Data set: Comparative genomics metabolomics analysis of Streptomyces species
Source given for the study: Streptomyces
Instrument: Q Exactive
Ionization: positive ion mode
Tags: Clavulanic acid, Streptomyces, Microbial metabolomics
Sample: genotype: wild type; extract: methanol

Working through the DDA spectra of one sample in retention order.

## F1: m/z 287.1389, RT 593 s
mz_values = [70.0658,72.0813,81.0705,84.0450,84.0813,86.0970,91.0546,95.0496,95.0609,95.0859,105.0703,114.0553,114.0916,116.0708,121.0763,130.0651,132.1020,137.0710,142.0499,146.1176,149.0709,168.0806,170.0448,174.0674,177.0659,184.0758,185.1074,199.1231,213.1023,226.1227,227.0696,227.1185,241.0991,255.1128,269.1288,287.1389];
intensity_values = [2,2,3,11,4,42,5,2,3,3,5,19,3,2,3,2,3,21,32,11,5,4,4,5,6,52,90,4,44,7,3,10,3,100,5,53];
ann = ["","","","C4H6NO+","C5H10N+","C5H12N+","C7H7+ (loss of C9H12N2O3)","","","","C8H9+ (loss of C8H10N2O3)","C5H8NO2+ (loss of C11H11NO)","","","","","","C7H9N2O+ (loss of C9H10O2)","C6H8NO3+ (loss of C10H11N)","","C8H9N2O+ (loss of C8H10O2)","","","","C9H9N2O2+ (loss of C7H10O)","C12H10NO+ (loss of C4H9NO2)","C12H13N2+ (loss of C4H6O3)","","C13H13N2O+ (loss of C3H6O2)","C15H16NO+ (loss of CH3NO2)","","C14H15N2O+ (loss of C2H4O2)","","C15H15N2O2+ (loss of CH4O)","C16H17N2O2+ (loss of H2O)","C16H19N2O3+ precursor"]
Result: Best formula C16H18N2O3 as [M+H]+; not identified further.

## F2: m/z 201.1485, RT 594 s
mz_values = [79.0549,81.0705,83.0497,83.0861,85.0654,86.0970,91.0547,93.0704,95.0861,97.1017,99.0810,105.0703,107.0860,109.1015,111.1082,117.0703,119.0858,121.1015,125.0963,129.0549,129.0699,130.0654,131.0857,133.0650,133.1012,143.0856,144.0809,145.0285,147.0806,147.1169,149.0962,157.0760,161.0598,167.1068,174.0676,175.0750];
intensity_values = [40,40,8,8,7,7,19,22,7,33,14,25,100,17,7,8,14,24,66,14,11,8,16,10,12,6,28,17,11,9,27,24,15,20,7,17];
ann = ["C6H7+ (loss of C5H14O3)","C6H9+ (loss of C5H12O3)","C5H7O+ (loss of C6H14O2)","C6H11+ (loss of C5H10O3)","C5H9O+ (loss of C6H12O2)","","C7H7+ (loss of C4H14O3)","C7H9+ (loss of C4H12O3)","C7H11+ (loss of C4H10O3)","C7H13+ (loss of C4H8O3)","C6H11O+ (loss of C5H10O2)","C8H9+ (loss of C3H12O3)","C8H11+ (loss of C3H10O3)","C8H13+ (loss of C3H8O3)","","C9H9+ (loss of C2H12O3)","C9H11+ (loss of C2H10O3)","C9H13+ (loss of C2H8O3)","C8H13O+ (loss of C3H8O2)","C6H9O3+ (loss of C5H12)","","","C10H11+ (loss of CH10O3)","","C10H13+ (loss of CH8O3)","","","","","C11H15+ (loss of 3 H2O)","C10H13O+ (loss of CH8O2)","","","C10H15O2+ (loss of CH6O)","",""]
Result: Ion formula C11H21O3+; adduct and structure open.

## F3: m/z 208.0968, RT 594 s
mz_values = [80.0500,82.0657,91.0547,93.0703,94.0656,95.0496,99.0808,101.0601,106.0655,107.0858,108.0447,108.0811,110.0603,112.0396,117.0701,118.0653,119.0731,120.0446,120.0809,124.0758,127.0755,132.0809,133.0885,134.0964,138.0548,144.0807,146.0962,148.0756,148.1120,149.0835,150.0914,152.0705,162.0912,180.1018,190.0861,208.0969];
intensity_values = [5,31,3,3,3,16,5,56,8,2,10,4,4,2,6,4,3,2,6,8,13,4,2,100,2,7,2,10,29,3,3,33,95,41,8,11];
ann = ["C5H6N+ (loss of C6H8O3)","C5H8N+ (loss of C6H6O3)","","","","C6H7O+ (loss of C5H7NO2)","C6H11O+ (loss of C5H3NO2)","C5H9O2+ (loss of C6H5NO)","C7H8N+ (loss of C4H6O3)","","C6H6NO+ (loss of C5H8O2)","","","","C9H9+ (loss of C2H5NO3)","","","","C8H10N+ (loss of C3H4O3)","C7H10NO+ (loss of C4H4O2)","C7H11O2+ (loss of C4H3NO)","C9H10N+ (loss of C2H4O3)","","C9H12N+ (loss of C2H2O3)","","C10H10N+ (loss of CH2O2 + H2O)","","C9H10NO+ (loss of C2H4O2)","","","","C8H10NO2+ (loss of C3H4O)","C10H12NO+ (loss of CH2O2)","C10H14NO2+ (loss of CO)","C11H12NO2+ (loss of H2O)","C11H14NO3+ precursor"]
Result: Ion formula C11H14NO3+; adduct and structure open.

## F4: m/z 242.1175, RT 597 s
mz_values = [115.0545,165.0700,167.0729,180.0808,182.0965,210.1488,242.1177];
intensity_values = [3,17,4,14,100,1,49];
ann = ["","C13H9+ (loss of C2H7NO2)","","C13H10N+ (loss of C2H6O2)","C13H12N+ (loss of C2H4O2)","","C15H16NO2+ precursor"]
Result: C15H16NO2+; most likely C15H15NO2 as [M+H]+. No structure assigned.

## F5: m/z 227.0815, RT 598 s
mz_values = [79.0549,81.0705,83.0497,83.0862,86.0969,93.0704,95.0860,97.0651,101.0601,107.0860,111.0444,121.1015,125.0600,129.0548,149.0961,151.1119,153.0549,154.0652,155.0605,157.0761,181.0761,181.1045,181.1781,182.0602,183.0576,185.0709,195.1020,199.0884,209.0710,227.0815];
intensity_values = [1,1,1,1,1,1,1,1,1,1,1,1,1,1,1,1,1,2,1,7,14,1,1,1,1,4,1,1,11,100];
ann = ["","","C5H7O+ (loss of C8H4N2O)","","","","","","","","C6H7O2+ (loss of C7H4N2)","","","","","","","C11H8N+ (loss of C2H3NO2)","C10H7N2+ (loss of C3H4O2)","C10H9N2+ (loss of C3H2O2)","C12H9N2+ (loss of CH2O2)","","","C12H8NO+ (loss of CH3NO)","","C11H9N2O+ (loss of C2H2O)","","","C13H9N2O+ (loss of H2O)","C13H11N2O2+ precursor"]
Result: C13H11N2O2+; most likely C13H10N2O2 as [M+H]+. No structure assigned.
Possible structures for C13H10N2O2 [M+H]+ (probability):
  Sphecoline G, CC(=O)c1nc(O)cc2c1[nH]c1ccccc12: 0.07
  9-aminoacridine-1,3-diol, Nc1c2ccccc2nc2cc(O)cc(O)c12: 0.05
  none of these: 0.88

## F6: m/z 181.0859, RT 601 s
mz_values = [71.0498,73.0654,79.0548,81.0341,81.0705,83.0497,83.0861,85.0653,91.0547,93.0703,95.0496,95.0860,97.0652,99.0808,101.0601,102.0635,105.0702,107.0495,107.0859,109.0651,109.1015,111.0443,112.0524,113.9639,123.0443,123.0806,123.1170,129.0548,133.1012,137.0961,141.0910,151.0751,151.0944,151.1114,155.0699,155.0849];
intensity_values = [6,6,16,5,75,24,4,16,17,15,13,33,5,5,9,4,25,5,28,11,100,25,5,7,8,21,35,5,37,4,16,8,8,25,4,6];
ann = ["C4H7O+ (loss of C6H6O2)","C4H9O+ (loss of C6H4O2)","C6H7+ (loss of C4H6O3)","C5H5O+ (loss of C5H8O2)","C6H9+ (loss of C4H4O3)","C5H7O+ (loss of C5H6O2)","C6H11+ (loss of C4H2O3)","C5H9O+ (loss of C5H4O2)","C7H7+ (loss of C3H6O3)","C7H9+ (loss of C3H4O3)","C6H7O+ (loss of C4H6O2)","C7H11+ (loss of C3H2O3)","C6H9O+ (loss of C4H4O2)","C6H11O+ (loss of C4H2O2)","C5H9O2+ (loss of C5H4O)","","C8H9+ (loss of C2H4O3)","C7H7O+ (loss of C3H6O2)","C8H11+ (loss of C2H2O3)","C7H9O+ (loss of C3H4O2)","C8H13+ (loss of C2O3)","C6H7O2+ (loss of C4H6O)","","","C7H7O2+ (loss of C3H6O)","C8H11O+ (loss of C2H2O2)","","C6H9O3+ (loss of C4H4)","","","","C9H11O2+ (loss of CH2O)","","","C8H11O3+ (loss of C2H2)",""]
Result: Ion formula C10H13O3+; adduct and structure open.
Possible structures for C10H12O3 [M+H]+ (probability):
  Coniferyl alcohol, COc1cc(C=CCO)ccc1O: 0.12
  none of these: 0.88

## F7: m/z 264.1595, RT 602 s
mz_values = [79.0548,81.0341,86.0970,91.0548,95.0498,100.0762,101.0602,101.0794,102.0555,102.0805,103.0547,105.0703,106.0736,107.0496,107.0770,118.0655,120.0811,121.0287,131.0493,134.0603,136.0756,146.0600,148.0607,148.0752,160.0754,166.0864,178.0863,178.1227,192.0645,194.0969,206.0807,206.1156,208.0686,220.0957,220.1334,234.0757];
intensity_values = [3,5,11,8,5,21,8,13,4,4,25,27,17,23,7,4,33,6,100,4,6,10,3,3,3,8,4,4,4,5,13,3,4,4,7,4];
ann = ["","C5H5O+ (loss of C10H17NO2)","C5H12N+ (loss of C10H10O3)","C7H7+ (loss of C8H15NO3)","C6H7O+ (loss of C9H15NO2)","C5H10NO+ (loss of C10H12O2)","C5H9O2+ (loss of C10H13NO)","","C4H8NO2+ (loss of C11H14O)","","C8H7+ (loss of C7H15NO3)","C8H9+ (loss of C7H13NO3)","","C7H7O+ (loss of C8H15NO2)","","","C8H10N+ (loss of C7H12O3)","C7H5O2+ (loss of C8H17NO)","C9H7O+ (loss of C6H15NO2)","C8H8NO+ (loss of C7H14O2)","C8H10NO+ (loss of C7H12O2)","C9H8NO+ (loss of C6H14O2)","","","","C9H12NO2+ (loss of C6H10O)","C10H12NO2+ (loss of C5H10O)","C11H16NO+ (loss of C4H6O2)","","C14H12N+ (loss of CH10O3)","","","","","C13H18NO2+ (loss of C2H4O)",""]
Result: C15H22NO3+; most likely C15H21NO3 as [M+H]+. No structure assigned.

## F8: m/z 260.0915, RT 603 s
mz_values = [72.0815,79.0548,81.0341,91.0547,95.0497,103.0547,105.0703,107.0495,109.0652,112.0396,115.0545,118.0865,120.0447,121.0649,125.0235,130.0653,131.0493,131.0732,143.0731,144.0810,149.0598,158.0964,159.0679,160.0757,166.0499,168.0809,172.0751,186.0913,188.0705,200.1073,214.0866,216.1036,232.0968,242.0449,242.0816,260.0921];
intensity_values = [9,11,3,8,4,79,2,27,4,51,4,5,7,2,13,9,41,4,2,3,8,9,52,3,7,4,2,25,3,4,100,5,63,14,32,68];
ann = ["","C6H7+ (loss of C8H7NO4)","","C7H7+ (loss of C7H7NO4)","","C8H7+ (loss of C6H7NO4)","","C7H7O+ (loss of C7H7NO3)","","C5H6NO2+ (loss of C9H8O2)","","","C7H6NO+ (loss of C7H8O3)","","C6H5O3+ (loss of C8H9NO)","C9H8N+ (loss of C5H6O4)","C9H7O+ (loss of C5H7NO3)","","","","C9H9O2+ (loss of C5H5NO2)","C11H12N+ (loss of C3H2O4)","C10H9NO+•","","C8H8NO3+ (loss of C6H6O)","","","C12H12NO+ (loss of C2H2O3)","","","C13H12NO2+ (loss of CH2O2)","","C13H14NO3+ (loss of CO)","","C14H12NO3+ (loss of H2O)","C14H14NO4+ precursor"]
Result: Ion formula C14H14NO4+; adduct and structure open.
